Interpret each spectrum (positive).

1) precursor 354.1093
354.1098:999[C13H21N3NaO5S+ precursor] 223.0691:384[C8H12N2NaO4+ loss of C5H9NOS] 172.0402:128 205.0585:81[C8H10N2NaO3+ loss of C5H11NO2S] 116.0704:60[C5H10NO2+] 143.0816:43[C6H11N2O2+] 120.0809:40[C8H10N+] 161.0921:40[C6H13N2O3+ loss of C7H8NNaO2S] 166.0863:37[C9H12NO2+ loss of C4H9N2NaO3S] 255.0952:36[C9H16N2NaO5+ loss of C4H5NS] 303.1219:34 189.0871:28[C7H13N2O4+ loss of C6H8NNaOS] 303.0858:26 306.1068:26[C12H17N3NaO5+ loss of CH4S]
Call: Ion C13H21N3NaO5S+, likely [M+Na]+ of C13H21N3O5S; structure open. RT 80 s.
Chance of each structure for C13H21N3O5S [M+Na]+: CSCCC(NC(=O)C(C)NC(=O)C1CCC(=O)N1)C(=O)O (in silico) 0.19; something else 0.81

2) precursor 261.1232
261.1232:999[C14H17N2O3+ precursor] 136.0757:650[C8H10NO+ loss of C6H7NO2] 107.0491:291[C7H7O+ loss of C7H10N2O2] 155.0815:167[C7H11N2O2+ loss of C7H6O] 233.1285:139[C13H17N2O2+ loss of CO] 154.0737:64 147.0440:56[C9H7O2+ loss of C5H10N2O] 98.0600:53[C5H8NO+ loss of C9H9NO2] 188.1070:46[C12H14NO+ loss of C2H3NO2] 113.0709:37[C5H9N2O+ loss of C9H8O2]
Call: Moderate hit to cyclo(tyrosyl-prolyl), O=C1C(Cc2ccc(O)cc2)N=C(O)C2CCCN12; C14H16N2O3 as [M+H]+. The formula is firmer than the structure. Compound class: Carboxylic acids and derivatives. RT 90 s.

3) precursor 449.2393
449.2374:999[C20H34N4NaO6+ precursor] 348.1899:239[C16H27N3NaO4+ loss of C4H7NO2] 302.1839:191[C15H25N3NaO2+ loss of C5H9NO4] 387.2369:187[C19H32N4NaO3+ loss of CH2O3] 330.1788:127[C16H25N3NaO3+ loss of C4H9NO3] 104.0529:88 405.2108:81[C18H30N4NaO5+ loss of C2H4O] 235.1056:48[C10H16N2NaO3+] 431.2272:45[C20H32N4NaO5+ loss of H2O] 217.0951:33[C10H14N2NaO2+] 116.0704:30[C5H10NO2+] 185.0919:28[C8H13N2O3+] 138.0525:27[C5H9NNaO2+] 247.1123:25[C18H15O+]
Call: Ion C20H34N4NaO6+, likely [M+Na]+ of C20H34N4O6; structure open. Class: Polypeptides. RT 84 s.

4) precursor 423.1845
423.1850:999[C17H28N4NaO7+ precursor] 308.1577:512[C13H23N3NaO4+ loss of C4H5NO3] 211.1057:244[C8H16N2NaO3+] 326.1320:160[C12H21N3NaO6+ loss of C5H7NO] 138.0525:139[C5H9NNaO2+] 406.1577:78[C17H25N3NaO7+ loss of NH3] 378.1636:75[C16H25N3NaO6+ loss of CH3NO] 227.0640:69[C7H12N2NaO5+ loss of C10H16N2O2] 280.1254:50 281.1110:31[C11H18N2NaO5+ loss of C6H10N2O2] 308.1244:24[C14H18N3O5+ loss of C3H10NNaO2] 192.0263:23[C7H7NNaO4+]
Call: Ion C17H28N4NaO7+, likely [M+Na]+ of C17H28N4O7; structure open. RT 82 s.
Chance of each structure for C17H28N4O7 [M+Na]+: CC(NC(=O)CC(N)C(=O)O)C(=O)NC(C(=O)N1CCCC1C(=O)O)C(C)C (in silico) 0.16; CC(NC(=O)C(N)CC(=O)O)C(=O)NC(C(=O)N1CCCC1C(=O)O)C(C)C (in silico) 0.05; something else 0.79

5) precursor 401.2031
116.0706:999[C5H10NO2+] 187.0714:996[C7H11N2O4+] 159.0766:865[C6H11N2O3+] 241.1184:684[C11H17N2O4+ loss of C6H12N2O3] 286.1394:473[C12H20N3O5+ loss of C5H9NO2] 215.1394:244[C10H19N2O3+ loss of C7H10N2O4] 258.1448:174[C11H20N3O4+ loss of C6H9NO3] 110.0713:128[C5H8N3+] 365.1805:119[C17H25N4O5+ loss of 2 H2O] 383.1896:80 264.1423:75 142.0497:73[C6H8NO3+] 236.1218:72 191.1023:66[C7H15N2O4+]
Call: Ion C17H29N4O7+, likely [M+H]+ of C17H28N4O7; structure open. Class: Carboxylic acids and derivatives. RT 87 s.

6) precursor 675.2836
332.1454:999[C13H22N3O7+] 185.0922:320[C8H13N2O3+] 235.0928:278 157.0974:214[C7H13N2O2+] 245.0770:144[C9H13N2O6+] 227.0661:96[C9H11N2O5+] 217.0821:81[C8H13N2O5+] 199.0714:78[C8H11N2O4+] 314.1341:67[C13H20N3O6+] 148.0605:56[C5H10NO4+] 116.0704:48[C5H10NO2+] 181.0608:40[C8H9N2O3+]
Call: Ion C27H43N6O14+, likely [M+H]+ of C27H42N6O14; structure open. Class: Polypeptides. RT 84 s.

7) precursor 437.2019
120.0808:999[C8H10N+] 185.0920:590[C8H13N2O3+] 157.0973:551[C7H13N2O2+] 207.1128:431[C11H15N2O2+] 167.0816:394[C8H11N2O2+] 253.1181:379[C12H17N2O4+ loss of C8H12N2O3] 314.1490:248[C17H20N3O3+ loss of C3H9NO4] 235.1075:230[C12H15N2O3+] 324.1157:220 332.1602:89[C17H22N3O4+ loss of C3H7NO3] 322.1396:81[C15H20N3O5+ loss of C5H9NO2] 304.1996:80 139.0871:50[C7H11N2O+] 340.1500:48[C15H22N3O6+ loss of C5H7NO]
Call: Ion C20H29N4O7+, likely [M+H]+ of C20H28N4O7; structure open. Class: Polypeptides. RT 88 s.
Chance of each structure for C20H28N4O7 [M+H]+: O=C(O)C(CO)NC(=O)C(Cc1ccccc1)NC(=O)C(CO)NC(=O)C1CCCN1 (in silico) 0.19; something else 0.81

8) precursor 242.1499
225.1235:999[C11H17N2O3+ loss of NH3] 197.1284:991[C10H17N2O2+ loss of CH3NO] 86.0965:849[C5H12N+ loss of C6H8N2O3] 84.0445:325[C4H6NO+ loss of C7H14N2O2] 129.0658:132[C5H9N2O2+ loss of C6H11NO] 141.0658:119[C6H9N2O2+ loss of C5H11NO]
Call: The ion is C11H20N3O3+. Class: Carboxylic acids and derivatives. RT 75 s.

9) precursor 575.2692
244.0930:999[C9H14N3O5+] 133.0609:911[C4H9N2O3+] 373.1356:590[C14H21N4O8+] 129.0659:357[C5H9N2O2+] 84.0446:262[C4H6NO+] 198.0873:243[C8H12N3O3+] 197.1286:224[C10H17N2O2+] 486.2192:207[C20H32N5O9+ loss of C3H7NO2] 216.0981:194[C8H14N3O4+] 215.1391:186[C10H19N2O3+] 86.0965:183[C5H12N+] 226.0826:164[C9H12N3O4+] 90.0552:162[C3H8NO2+] 356.1098:135[C14H18N3O8+]
Call: Ion C23H39N6O11+, likely [M+H]+ of C23H38N6O11; structure open. RT 72 s.

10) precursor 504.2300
133.0608:999[C4H9N2O3+] 244.0928:817[C9H14N3O5+] 243.1340:648[C11H19N2O4+] 129.0659:396[C5H9N2O2+] 84.0445:340[C4H6NO+] 197.1284:274[C10H17N2O2+] 132.1020:254[C6H14NO2+] 373.1356:226[C14H21N4O8+ loss of C6H13NO2] 198.0872:206[C8H12N3O3+] 86.0965:194[C5H12N+] 226.0824:159[C9H12N3O4+] 216.0982:134[C8H14N3O4+] 261.1445:127[C11H21N2O5+] 356.1096:106[C14H18N3O8+ loss of C6H16N2O2]
Call: Ion C20H34N5O10+, likely [M+H]+ of C20H33N5O10; structure open. RT 85 s.

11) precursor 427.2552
427.2552:999[C20H35N4O6+ precursor] 183.1492:619[C10H19N2O+] 211.1442:387[C11H19N2O2+] 86.0965:316[C5H12N+] 330.2021:246[C15H28N3O5+ loss of C5H7NO] 126.0550:191[C6H8NO2+] 98.0601:166[C5H8NO+] 308.1965:115[C16H26N3O3+ loss of C4H9NO3] 195.1128:108[C10H15N2O2+] 312.1914:103[C15H26N3O4+ loss of C5H9NO2] 233.1497:92[C10H21N2O4+ loss of C10H14N2O2] 215.1391:86[C10H19N2O3+] 167.1180:55[C9H15N2O+] 326.2074:55[C16H28N3O4+ loss of C4H7NO2]
Call: Ion C20H35N4O6+, likely [M+H]+ of C20H34N4O6; structure open. Class: Polypeptides. RT 89 s.
Chance of each structure for C20H34N4O6 [M+H]+: CC(C)CC(NC(=O)C1CCCN1C(=O)C1CCCN1)C(=O)NC(C(=O)O)C(C)O (in silico) 0.10; CCC(C)C(NC(=O)C1CCCN1C(=O)C1CCCN1)C(=O)NC(C(=O)O)C(C)O (in silico) 0.06; something else 0.84

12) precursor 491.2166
229.1549:999[C11H21N2O3+] 182.0449:440[C8H8NO4+] 263.0696:137 171.0765:92[C7H11N2O3+] 246.0430:68[C9H12NO5S+] 183.1494:60[C10H19N2O+] 101.0235:50[C4H5O3+]
Call: The ion is C20H35N4O8S+. Class: Polypeptides. RT 90 s.

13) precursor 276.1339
120.0808:999[C8H10N+ loss of C6H8N2O3] 259.1075:699[C14H15N2O3+ loss of NH3] 231.1129:651[C13H15N2O2+ loss of CH3NO] 84.0445:180[C4H6NO+ loss of C10H12N2O2] 186.0913:134[C12H12NO+ loss of C2H6N2O2]
Call: The ion is C14H18N3O3+. Class: Carboxylic acids and derivatives. RT 80 s.

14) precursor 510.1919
510.1872:999[C24H25FN7O5+ precursor] 365.1129:522 282.0761:411 347.1029:315 393.1076:303 300.0871:294 382.1744:198 411.1178:196 492.1808:179[C24H23FN7O4+ loss of H2O] 285.1214:166[C14H15N5O2+•] 257.0452:148 466.1620:130[C22H21FN7O4+ loss of C2H4O] 464.1815:91[C23H24N6O5+•] 239.0341:89
Call: Formula C24H24FN7O5 ([M+H]+), rings plus double bonds: 16. No structure assigned. RT 73 s.

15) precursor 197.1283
84.0445:999[C4H6NO+ loss of C6H11NO] 86.0966:977[C5H12N+ loss of C5H5NO2] 197.1286:391[C10H17N2O2+ precursor] 129.0659:182[C5H9N2O2+ loss of C5H8] 120.0809:83[C8H10N+ loss of C2H7NO2] 152.1069:74[C9H14NO+ loss of CH3NO] 141.0658:63[C6H9N2O2+ loss of C4H8] 121.0841:56 113.0710:53[C5H9N2O+ loss of C5H8O] 96.0444:51[C5H6NO+ loss of C5H11NO]
Call: The ion is C10H17N2O2+. Class: Carboxylic acids and derivatives. RT 73 s.

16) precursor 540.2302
342.1663:999[C15H24N3O6+ loss of C8H10N2O4] 245.1132:725[C10H17N2O5+] 296.1244:132[C13H18N3O5+] 299.1189:117 298.1170:78 278.1135:67[C13H16N3O4+] 265.1353:56 195.1129:55[C10H15N2O2+] 264.1309:52[C8H18N5O5+]
Call: Ion C23H34N5O10+, likely [M+H]+ of C23H33N5O10; structure open. RT 79 s.
Chance of each structure for C23H33N5O10 [M+H]+: O=C(O)CCC(NC(=O)C1CCCN1C(=O)C1CCCN1C(=O)C(CO)NC(=O)C1CCC(=O)N1)C(=O)O (in silico) 0.12; something else 0.88

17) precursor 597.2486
597.2505:999[C23H38N6NaO11+ precursor] 482.2215:362[C19H33N5NaO8+ loss of C4H5NO3] 411.1854:172 298.1008:162 280.0905:110[C10H15N3NaO5+] 252.0955:72[C9H15N3NaO4+] 526.2117:70[C20H33N5NaO10+ loss of C3H5NO] 413.1286:69 395.1200:63[C16H19N4O8+] 580.2263:37 464.2152:36[C21H30N5O7+ loss of C2H8NNaO4] 365.1802:33 393.1738:31 465.2039:24
Call: Ion C23H38N6NaO11+, likely [M+Na]+ of C23H38N6O11; structure open. This ion alone may not settle the call. RT 74 s.

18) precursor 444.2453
244.1292:999[C10H18N3O4+] 147.0764:345[C5H11N2O3+] 173.1286:128[C8H17N2O2+] 130.0499:90[C5H8NO3+] 227.1027:84[C10H15N2O4+]
Call: Ion C19H34N5O7+, likely [M+H]+ of C19H33N5O7; structure open. RT 87 s.
Chance of each structure for C19H33N5O7 [M+H]+: CCC(C)C(NC(=O)C(N)CO)C(=O)N1CCCC1C(=O)NC(CCC(N)=O)C(=O)O (in silico) 0.13; CC(C)CC(NC(=O)C(N)CO)C(=O)N1CCCC1C(=O)NC(CCC(N)=O)C(=O)O (in silico) 0.06; something else 0.81

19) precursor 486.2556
226.1188:999[C10H16N3O3+] 115.0866:449[C5H11N2O+] 486.2559:324[C21H36N5O8+ precursor] 198.1238:232[C9H16N3O2+] 339.2031:184 148.0606:138[C5H10NO4+] 197.1285:91[C10H17N2O2+] 196.1444:79[C10H18N3O+] 84.0446:77[C4H6NO+] 86.0966:76[C5H12N+] 371.1927:66[C16H27N4O6+ loss of C5H9NO2] 469.2298:60[C21H33N4O8+ loss of NH3] 101.0710:58[C4H9N2O+] 129.0659:58[C5H9N2O2+]
Call: Ion C21H36N5O8+, likely [M+H]+ of C21H35N5O8; structure open. Class: Polypeptides. RT 78 s.

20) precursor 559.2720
244.1292:999[C10H18N3O4+] 147.0764:337[C5H11N2O3+] 86.0965:173[C5H12N+] 130.0501:78[C5H8NO3+] 227.1024:65[C10H15N2O4+] 169.1338:64[C9H17N2O+]
Call: The ion is C23H39N6O10+. Class: Polypeptides. RT 88 s.

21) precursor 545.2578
230.1137:999[C9H16N3O4+] 86.0965:287[C5H12N+] 213.0871:125[C9H13N2O4+] 133.0607:88[C4H9N2O3+]
Call: The ion is C22H37N6O10+. RT 77 s.

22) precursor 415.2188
155.0816:999[C7H11N2O2+] 284.1240:800[C12H18N3O5+ loss of C6H13NO2] 415.2180:629[C18H31N4O7+ precursor] 243.1341:417[C11H19N2O4+ loss of C7H12N2O3] 197.1285:335[C10H17N2O2+] 127.0867:273[C6H11N2O+] 187.0715:252[C7H11N2O4+] 86.0966:196[C5H12N+] 159.0766:155[C6H11N2O3+] 302.1347:150[C12H20N3O6+ loss of C6H11NO] 132.1021:148[C6H14NO2+] 256.1296:135[C11H18N3O4+ loss of C7H13NO3] 102.0550:125[C4H8NO2+] 183.1490:86[C10H19N2O+]
Call: Ion C18H31N4O7+, likely [M+H]+ of C18H30N4O7; structure open. Class: Polypeptides. RT 87 s.
Chance of each structure for C18H30N4O7 [M+H]+: CC(C)CC(NC(=O)C(CCC(=O)O)NC(=O)CNC(=O)C1CCCN1)C(=O)O (in silico) 0.06; CCC(C)C(NC(=O)C(CCC(=O)O)NC(=O)CNC(=O)C1CCCN1)C(=O)O (in silico) 0.05; something else 0.89

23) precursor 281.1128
120.0808:999[C8H10N+ loss of C5H7NO5] 235.1078:449[C12H15N2O3+ loss of CH2O2] 166.0863:427[C9H12NO2+ loss of C4H5NO3] 281.1130:144[C13H17N2O5+ precursor] 189.1024:53
Call: Formula C13H16N2O5, ion [M+H]+. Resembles Asp-Phe (NC(CC(=O)O)C(O)=NC(Cc1ccccc1)C(=O)O) but not peak for peak; possibly an isomer. Compound class: Carboxylic acids and derivatives. RT 76 s.

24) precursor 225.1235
86.0965:999[C5H12N+ loss of C6H5NO3] 84.0445:502[C4H6NO+ loss of C7H11NO2] 197.1284:480[C10H17N2O2+ loss of CO] 225.1234:132[C11H17N2O3+ precursor] 129.0658:104[C5H9N2O2+ loss of C6H8O] 141.0658:79[C6H9N2O2+ loss of C5H8O]
Call: The ion is C11H17N2O3+. Class: Carboxylic acids and derivatives. RT 74 s.

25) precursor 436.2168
436.2168:999[C18H31N5NaO6+ precursor] 308.1577:265 391.1954:247[C17H28N4NaO5+ loss of CH3NO] 211.1055:131[C8H16N2NaO3+] 419.1905:107[C18H28N4NaO6+ loss of NH3] 138.0525:33[C5H9NNaO2+] 290.1477:25[C13H21N3NaO3+ loss of C5H10N2O3] 266.1119:16[C10H17N3NaO4+ loss of C8H14N2O2] 169.0586:15[C5H10N2NaO3+] 262.1530:13[C12H21N3NaO2+ loss of C6H10N2O4]
Call: Ion C18H31N5NaO6+, likely [M+Na]+ of C18H31N5O6; structure open. Class: Polypeptides. RT 79 s.
Chance of each structure for C18H31N5O6 [M+Na]+: CC(C)CC(N)C(=O)NCC(=O)N1CCCC1C(=O)NC(CCC(N)=O)C(=O)O (in silico) 0.07; CCC(C)C(N)C(=O)NCC(=O)N1CCCC1C(=O)NC(CCC(N)=O)C(=O)O (in silico) 0.03; something else 0.90

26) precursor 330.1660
106.0499:999[C3H8NO3+] 197.1285:682[C10H17N2O2+ loss of C4H7NO4] 86.0966:571[C5H12N+] 84.0445:217[C4H6NO+] 312.1552:135[C14H22N3O5+ loss of H2O] 88.0394:124[C3H6NO2+] 225.1237:113[C11H17N2O3+ loss of C3H7NO3] 129.0659:97[C5H9N2O2+] 141.0658:70[C6H9N2O2+ loss of C8H15NO4]
Call: The ion is C14H24N3O6+. Class: Carboxylic acids and derivatives. RT 87 s.
Chance of each structure: Glu-Leu-Ser, CC(C)CC(NC(=O)C(N)CCC(=O)O)C(=O)NC(CO)C(=O)O as [M+H-H2O]+ 0.12; CC(C)CC(NC(=O)C1CCC(=O)N1)C(=O)NC(CO)C(=O)O as [M+H]+ (in silico) 0.07; Glu-Ile-Ser, CCC(C)C(NC(=O)C(N)CCC(=O)O)C(=O)NC(CO)C(=O)O as [M+H-H2O]+ 0.04; something else 0.77

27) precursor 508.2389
508.2382:999[C21H35N5NaO8+ precursor] 395.1540:358[C15H24N4NaO7+ loss of C6H11NO] 298.1006:257 266.1111:255[C10H17N3NaO4+] 379.1956:205[C16H28N4NaO5+ loss of C5H7NO3] 402.1807:114 280.0899:113 169.0584:106[C5H10N2NaO3+] 248.1003:105[C10H15N3NaO3+] 490.2287:93[C21H33N5NaO7+ loss of H2O] 86.0966:80[C5H12N+] 263.0640:71[C10H12N2NaO5+] 377.1442:60[C15H22N4NaO6+ loss of C6H13NO2] 235.0696:58[C9H12N2NaO4+]
Call: Ion C21H35N5NaO8+, likely [M+Na]+ of C21H35N5O8; structure open. RT 89 s.

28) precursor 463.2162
463.2166:999[C20H32N4NaO7+ precursor] 366.1640:342[C15H25N3NaO6+ loss of C5H7NO] 320.1580:109[C14H23N3NaO4+ loss of C6H9NO3] 348.1536:100[C15H23N3NaO5+ loss of C5H9NO2] 170.0424:63[C5H9NNaO4+] 152.0318:52[C5H7NNaO3+] 237.1211:33[C10H18N2NaO3+] 150.0528:25[C6H9NNaO2+] 445.2099:22 203.1154:21[C10H16N2NaO+] 219.1107:17[C10H16N2NaO2+] 269.1115:17[C10H18N2NaO5+ loss of C10H14N2O2]
Call: Ion C20H32N4NaO7+, likely [M+Na]+ of C20H32N4O7; structure open. Class: Polypeptides. RT 72 s.
Chance of each structure for C20H32N4O7 [M+Na]+: CC(C)C(NC(=O)C1CCCN1)C(=O)NC(CCC(=O)O)C(=O)N1CCCC1C(=O)O (in silico) 0.16; something else 0.84

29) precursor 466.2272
466.2274:999[C19H33N5NaO7+ precursor] 338.1685:252 421.2058:232[C18H30N4NaO6+ loss of CH3NO] 241.1158:122[C9H18N2NaO4+] 449.2007:97[C19H30N4NaO7+ loss of NH3] 138.0525:36[C5H9NNaO2+] 391.1954:34[C17H28N4NaO5+ loss of C2H5NO2] 320.1581:28 308.1573:26 266.1117:26[C10H17N3NaO4+] 436.2175:20[C18H31N5NaO6+ loss of CH2O] 169.0586:17[C5H10N2NaO3+] 195.1105:17[C8H16N2NaO2+] 211.1058:14[C8H16N2NaO3+]
Call: Ion C19H33N5NaO7+, likely [M+Na]+ of C19H33N5O7; structure open. RT 87 s.

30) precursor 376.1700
217.0821:999[C8H13N2O5+ loss of C7H13NO3] 245.0767:631[C9H13N2O6+ loss of C6H13NO2] 102.0550:551[C4H8NO2+] 86.0965:397[C5H12N+] 84.0445:348[C4H6NO+] 182.0448:334[C8H8NO4+ loss of C7H18N2O4] 132.1020:265[C6H14NO2+] 199.0714:213[C8H11N2O4+ loss of C7H15NO4] 130.0500:147[C5H8NO3+] 181.0606:118[C8H9N2O3+ loss of C7H17NO5] 172.0605:113[C7H10NO4+] 312.1916:111 243.1343:98[C11H19N2O4+ loss of C4H7NO4] 228.0504:91[C9H10NO6+ loss of C6H16N2O2]
Call: Ion C15H26N3O8+, likely [M+H]+ of C15H25N3O8; structure open. Class: Polypeptides. RT 76 s.

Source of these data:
Listed for the study as a whole: Pseudomonas, Bacillus
Instrument: Q Exactive
Medium: LB agar
Time: 96 h
Title: Pseud Bac timecourse 2
Repository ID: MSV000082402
